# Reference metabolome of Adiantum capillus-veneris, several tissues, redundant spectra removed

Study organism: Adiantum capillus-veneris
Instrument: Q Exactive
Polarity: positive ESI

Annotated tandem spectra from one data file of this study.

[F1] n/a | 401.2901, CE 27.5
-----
- 55.0551|17.5 C4H7+
- 57.0708|100.0 C4H9+
- 67.0551|36.5 C5H7+
- 69.0343|26.5 C4H5O+
- 69.0707|24.0 C5H9+
- 71.0864|80.3 C5H11+
- 81.0342|28.8 C5H5O+
- 81.0706|54.7 C6H9+
- 83.0862|35.0 C6H11+
- 85.0291|29.3 C4H5O2+
- 85.1019|43.6 C6H13+
- 95.0861|72.7 C7H11+
- 97.0289|17.4 C5H5O2+
- 97.1018|20.4 C7H13+
- 109.1016|36.3 C8H13+
- 123.1171|17.8 C9H15+
- 127.0393|24.7 C6H7O3+
- 239.2371|43.7 C16H31O+ (C6H10O5 lost)
-----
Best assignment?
Ion formula C22H41O6+; adduct and structure open.

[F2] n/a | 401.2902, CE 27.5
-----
- 55.0551|16.4 C4H7+
- 57.0708|100.0 C4H9+
- 67.0551|31.2 C5H7+
- 69.0343|23.8 C4H5O+
- 69.0708|25.0 C5H9+
- 71.0864|68.1 C5H11+
- 81.0343|27.1 C5H5O+
- 81.0706|48.1 C6H9+
- 83.0862|31.0 C6H11+
- 85.0292|30.7 C4H5O2+
- 85.1019|39.0 C6H13+
- 95.0861|71.9 C7H11+
- 97.0291|14.9 C5H5O2+
- 97.1018|19.0 C7H13+
- 109.1018|35.5 C8H13+
- 123.1174|13.1 C9H15+
- 127.0392|22.8 C6H7O3+
- 239.2372|49.7 C16H31O+ (C6H10O5 lost)
-----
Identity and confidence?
Ion formula C22H41O6+; adduct and structure open.

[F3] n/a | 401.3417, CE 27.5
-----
- 67.0552|21.9 C5H7+
- 69.0706|25.3 C5H9+
- 81.0707|59.3 C6H9+
- 83.0862|17.2 C6H11+
- 93.0706|27.4 C7H9+
- 95.0861|100.0 C7H11+
- 107.0858|33.1 C8H11+
- 109.1017|53.4 C8H13+
- 119.0856|20.9 C9H11+
- 121.1018|36.9 C9H13+
- 123.1172|37.4 C9H15+
- 135.1173|23.8 C10H15+
- 137.1326|32.7 C10H17+
- 149.1327|33.3 C11H17+
- 161.1327|16.5 C12H17+
- 163.1482|18.8 C12H19+
- 221.1540|14.5 C14H21O2+ (C13H24 lost)
- 401.3416|49.1 precursor
-----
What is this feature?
Ion formula C27H45O2+; adduct and structure open. Likely class: Prenol lipids.
